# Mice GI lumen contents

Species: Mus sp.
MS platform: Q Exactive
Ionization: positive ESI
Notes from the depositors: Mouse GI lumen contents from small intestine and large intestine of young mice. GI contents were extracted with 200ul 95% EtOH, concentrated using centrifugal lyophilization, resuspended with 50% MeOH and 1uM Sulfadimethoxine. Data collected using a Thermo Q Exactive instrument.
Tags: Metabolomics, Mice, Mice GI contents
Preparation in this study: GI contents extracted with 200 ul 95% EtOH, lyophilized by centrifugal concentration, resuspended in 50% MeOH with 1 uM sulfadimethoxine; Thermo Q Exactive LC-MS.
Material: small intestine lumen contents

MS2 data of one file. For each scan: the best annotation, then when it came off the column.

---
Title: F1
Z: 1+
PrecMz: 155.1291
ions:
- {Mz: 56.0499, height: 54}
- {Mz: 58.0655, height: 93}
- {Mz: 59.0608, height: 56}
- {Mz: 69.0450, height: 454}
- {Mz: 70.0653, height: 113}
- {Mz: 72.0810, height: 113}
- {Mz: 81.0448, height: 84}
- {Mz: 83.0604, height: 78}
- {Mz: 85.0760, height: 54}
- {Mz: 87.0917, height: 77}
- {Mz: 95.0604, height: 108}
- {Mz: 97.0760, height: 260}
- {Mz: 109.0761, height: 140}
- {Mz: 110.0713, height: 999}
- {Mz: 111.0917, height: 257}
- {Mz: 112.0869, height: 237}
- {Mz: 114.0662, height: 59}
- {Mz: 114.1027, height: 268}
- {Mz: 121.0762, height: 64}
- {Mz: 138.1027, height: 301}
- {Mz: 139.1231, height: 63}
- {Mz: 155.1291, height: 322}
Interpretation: Composition C7H15N4+; not identified further. (p = 1.00). Observed at 8.0 min.
Peak assignments: m/z 155.1291 precursor; m/z 138.1027 C7H12N3+ loss of NH3; m/z 114.1027 C5H12N3+ loss of C2H3N; m/z 112.0869 C5H10N3+ loss of C2H5N; m/z 111.0917 C6H11N2+ loss of CH4N2; m/z 110.0713 C5H8N3+ loss of C2H7N; m/z 109.0761 C6H9N2+ loss of CH6N2; m/z 97.0760 C5H9N2+ loss of C2H6N2; m/z 95.0604 C5H7N2+ loss of C2H8N2; m/z 87.0917 C4H11N2+ loss of C3H4N2; m/z 85.0760 C4H9N2+ loss of C3H6N2; m/z 83.0604 C4H7N2+ loss of C3H8N2; m/z 81.0448 C4H5N2+ loss of C3H10N2; m/z 72.0810 C4H10N+ loss of C3H5N3; m/z 70.0653 C4H8N+ loss of C3H7N3; m/z 69.0450 C3H5N2+ loss of C4H10N2; m/z 59.0608 C2H7N2+ loss of C5H8N2; m/z 58.0655 C3H8N+ loss of C4H7N3; m/z 56.0499 C3H6N+ loss of C4H9N3

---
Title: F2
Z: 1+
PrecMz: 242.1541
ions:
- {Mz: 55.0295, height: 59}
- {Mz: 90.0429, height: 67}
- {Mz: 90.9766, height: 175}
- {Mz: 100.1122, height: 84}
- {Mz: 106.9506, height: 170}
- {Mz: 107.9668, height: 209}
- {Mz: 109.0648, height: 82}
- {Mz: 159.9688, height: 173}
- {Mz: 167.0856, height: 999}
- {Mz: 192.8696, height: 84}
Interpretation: Composition C16H20NO+; not identified further. (p = 0.91). Observed at 3.4 min.
Peak assignments: m/z 167.0856 C13H11+ loss of C3H9NO; m/z 109.0648 C7H9O+; m/z 100.1122 C6H14N+

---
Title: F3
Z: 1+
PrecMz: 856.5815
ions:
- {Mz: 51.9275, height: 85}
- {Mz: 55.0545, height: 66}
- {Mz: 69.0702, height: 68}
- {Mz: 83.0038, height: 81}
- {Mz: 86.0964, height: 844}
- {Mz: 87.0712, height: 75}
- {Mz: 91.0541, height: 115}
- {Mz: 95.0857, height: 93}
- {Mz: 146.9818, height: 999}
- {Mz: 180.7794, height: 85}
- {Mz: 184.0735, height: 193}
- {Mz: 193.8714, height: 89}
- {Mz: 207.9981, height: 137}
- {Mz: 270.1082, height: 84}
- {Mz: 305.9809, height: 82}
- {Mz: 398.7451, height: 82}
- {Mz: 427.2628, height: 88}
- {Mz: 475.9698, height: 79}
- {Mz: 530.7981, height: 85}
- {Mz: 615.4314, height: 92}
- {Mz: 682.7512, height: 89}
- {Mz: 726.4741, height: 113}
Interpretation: [M+Na]+ of PC 40:6, C48H84NO8P. Another ion of the same compound would help confirm this. (p = 0.91). Observed at 7.0 min.
Peak assignments: m/z 427.2628 C30H35O2+; m/z 207.9981 C3H8NNaO6P+; m/z 146.9818 C2H5NaO4P+; m/z 95.0857 C7H11+; m/z 91.0541 C7H7+; m/z 86.0964 C5H12N+; m/z 69.0702 C5H9+; m/z 55.0545 C4H7+

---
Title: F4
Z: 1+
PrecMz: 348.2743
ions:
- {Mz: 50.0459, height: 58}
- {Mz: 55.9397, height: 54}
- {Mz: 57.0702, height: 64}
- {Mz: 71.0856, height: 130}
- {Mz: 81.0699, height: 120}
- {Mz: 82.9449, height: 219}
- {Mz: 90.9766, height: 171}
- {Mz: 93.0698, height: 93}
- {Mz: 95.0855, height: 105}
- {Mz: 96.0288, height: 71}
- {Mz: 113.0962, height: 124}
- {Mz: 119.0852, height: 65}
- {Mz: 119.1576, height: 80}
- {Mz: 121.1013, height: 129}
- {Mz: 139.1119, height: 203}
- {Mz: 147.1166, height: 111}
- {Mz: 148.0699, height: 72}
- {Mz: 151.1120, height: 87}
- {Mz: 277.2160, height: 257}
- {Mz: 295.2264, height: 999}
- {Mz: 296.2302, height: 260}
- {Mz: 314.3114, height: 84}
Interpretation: Likely formula C18H34O5 ([M+NH4]+, ion C18H38NO5+). Class: Fatty Acyls. (p = 0.93). Observed at 4.1 min.
Peak assignments: m/z 295.2264 C18H31O3+ loss of 2 H2O + NH3; m/z 277.2160 C18H29O2+ loss of H9NO3; m/z 151.1120 C10H15O+; m/z 147.1166 C11H15+; m/z 139.1119 C9H15O+; m/z 121.1013 C9H13+; m/z 119.0852 C9H11+; m/z 113.0962 C7H13O+; m/z 95.0855 C7H11+; m/z 93.0698 C7H9+; m/z 81.0699 C6H9+; m/z 71.0856 C5H11+; m/z 57.0702 C4H9+

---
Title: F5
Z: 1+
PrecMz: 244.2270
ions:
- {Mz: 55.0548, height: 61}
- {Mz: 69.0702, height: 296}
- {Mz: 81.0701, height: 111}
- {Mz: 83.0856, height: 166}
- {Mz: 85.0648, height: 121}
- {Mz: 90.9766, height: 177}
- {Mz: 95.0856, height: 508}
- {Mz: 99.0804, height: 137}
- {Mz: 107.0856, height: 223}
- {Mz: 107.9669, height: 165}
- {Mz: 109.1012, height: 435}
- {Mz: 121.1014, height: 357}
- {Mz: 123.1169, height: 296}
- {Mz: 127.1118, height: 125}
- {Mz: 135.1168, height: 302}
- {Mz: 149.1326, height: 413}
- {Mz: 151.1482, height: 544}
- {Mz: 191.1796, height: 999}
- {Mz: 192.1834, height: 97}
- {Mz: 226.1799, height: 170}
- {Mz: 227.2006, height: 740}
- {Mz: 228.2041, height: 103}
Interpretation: Composition C14H30NO2+; not identified further. (p = 1.00). Observed at 4.8 min.
Peak assignments: m/z 227.2006 C14H27O2+ loss of NH3; m/z 191.1796 C14H23+ loss of 2 H2O + NH3; m/z 151.1482 C11H19+ loss of C3H11NO2; m/z 149.1326 C11H17+ loss of C3H13NO2; m/z 127.1118 C8H15O+; m/z 123.1169 C9H15+; m/z 121.1014 C9H13+; m/z 109.1012 C8H13+; m/z 107.0856 C8H11+; m/z 99.0804 C6H11O+; m/z 95.0856 C7H11+; m/z 85.0648 C5H9O+; m/z 83.0856 C6H11+; m/z 81.0701 C6H9+; m/z 69.0702 C5H9+; m/z 55.0548 C4H7+

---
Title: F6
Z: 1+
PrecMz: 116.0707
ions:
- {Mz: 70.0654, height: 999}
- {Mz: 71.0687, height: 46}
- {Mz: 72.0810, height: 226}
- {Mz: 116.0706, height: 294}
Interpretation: Composition C5H10NO2+; not identified further. Class: Carboxylic acids and derivatives. Possibly formed in the source. (p = 1.00). Observed at 0.3 min.
Peak assignments: m/z 116.0706 precursor; m/z 72.0810 C4H10N+ loss of CO2; m/z 70.0654 C4H8N+ loss of CH2O2

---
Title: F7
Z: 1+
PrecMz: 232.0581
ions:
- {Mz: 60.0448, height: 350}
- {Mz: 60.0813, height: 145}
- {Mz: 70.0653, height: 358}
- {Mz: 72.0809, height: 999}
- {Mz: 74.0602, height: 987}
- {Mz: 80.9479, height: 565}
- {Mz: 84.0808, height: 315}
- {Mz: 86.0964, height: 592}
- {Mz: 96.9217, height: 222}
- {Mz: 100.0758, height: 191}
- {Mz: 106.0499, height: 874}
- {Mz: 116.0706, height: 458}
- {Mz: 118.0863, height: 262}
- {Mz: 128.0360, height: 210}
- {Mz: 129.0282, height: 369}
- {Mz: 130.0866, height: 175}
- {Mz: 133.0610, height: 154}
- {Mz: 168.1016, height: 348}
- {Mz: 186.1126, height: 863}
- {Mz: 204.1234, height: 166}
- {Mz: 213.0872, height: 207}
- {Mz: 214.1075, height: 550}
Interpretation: Likely formula C7H15NO5 ([M+K]+, ion C7H15KNO5+). Class: Organooxygen compounds. Another ion of the same compound would help confirm this. (p = 0.92). Observed at 0.3 min.
Peak assignments: m/z 130.0866 C6H12NO2+; m/z 118.0863 C5H12NO2+; m/z 116.0706 C5H10NO2+; m/z 106.0499 C3H8NO3+; m/z 100.0758 C5H10NO+; m/z 86.0964 C5H12N+; m/z 84.0808 C5H10N+; m/z 74.0602 C3H8NO+; m/z 72.0809 C4H10N+; m/z 70.0653 C4H8N+; m/z 60.0813 C3H10N+; m/z 60.0448 C2H6NO+

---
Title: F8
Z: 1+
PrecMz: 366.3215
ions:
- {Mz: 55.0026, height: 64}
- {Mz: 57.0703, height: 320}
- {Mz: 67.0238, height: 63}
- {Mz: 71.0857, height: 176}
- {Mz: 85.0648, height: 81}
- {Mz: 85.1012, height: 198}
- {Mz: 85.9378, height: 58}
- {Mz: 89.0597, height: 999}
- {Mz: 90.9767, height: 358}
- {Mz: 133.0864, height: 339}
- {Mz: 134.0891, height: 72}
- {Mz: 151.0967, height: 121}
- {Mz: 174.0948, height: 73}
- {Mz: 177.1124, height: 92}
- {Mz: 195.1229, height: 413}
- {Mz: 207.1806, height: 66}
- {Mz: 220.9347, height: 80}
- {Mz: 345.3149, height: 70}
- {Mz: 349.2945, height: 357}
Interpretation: Likely formula C19H40O5 ([M+NH4]+, ion C19H44NO5+). Class: Organooxygen compounds. (p = 0.94). Observed at 5.7 min.
Peak assignments: m/z 349.2945 C19H41O5+ loss of NH3; m/z 195.1229 C8H19O5+; m/z 151.0967 C6H15O4+; m/z 85.1012 C6H13+; m/z 85.0648 C5H9O+; m/z 71.0857 C5H11+; m/z 57.0703 C4H9+
Ranked candidates for C19H40O5 [M+NH4]+: 2-[2-[2-(2-undecoxyethoxy)ethoxy]ethoxy]ethanol, CCCCCCCCCCCOCCOCCOCCOCCO 49%; something else 51%

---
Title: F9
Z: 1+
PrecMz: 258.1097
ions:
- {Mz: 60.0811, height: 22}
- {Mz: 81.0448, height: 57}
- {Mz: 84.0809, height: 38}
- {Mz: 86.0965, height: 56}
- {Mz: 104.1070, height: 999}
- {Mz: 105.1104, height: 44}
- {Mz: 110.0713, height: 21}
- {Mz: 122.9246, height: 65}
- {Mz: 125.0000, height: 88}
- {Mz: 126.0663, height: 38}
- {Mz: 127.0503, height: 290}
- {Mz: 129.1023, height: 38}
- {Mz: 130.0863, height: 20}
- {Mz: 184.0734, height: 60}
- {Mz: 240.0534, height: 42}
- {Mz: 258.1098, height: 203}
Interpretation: Composition C8H21NO6P+; not identified further. Class: Glycerophospholipids. (p = 1.00). Observed at 0.3 min.
Peak assignments: m/z 258.1098 precursor; m/z 184.0734 C5H15NO4P+ loss of C3H6O2; m/z 125.0000 C2H6O4P+; m/z 104.1070 C5H14NO+; m/z 86.0965 C5H12N+
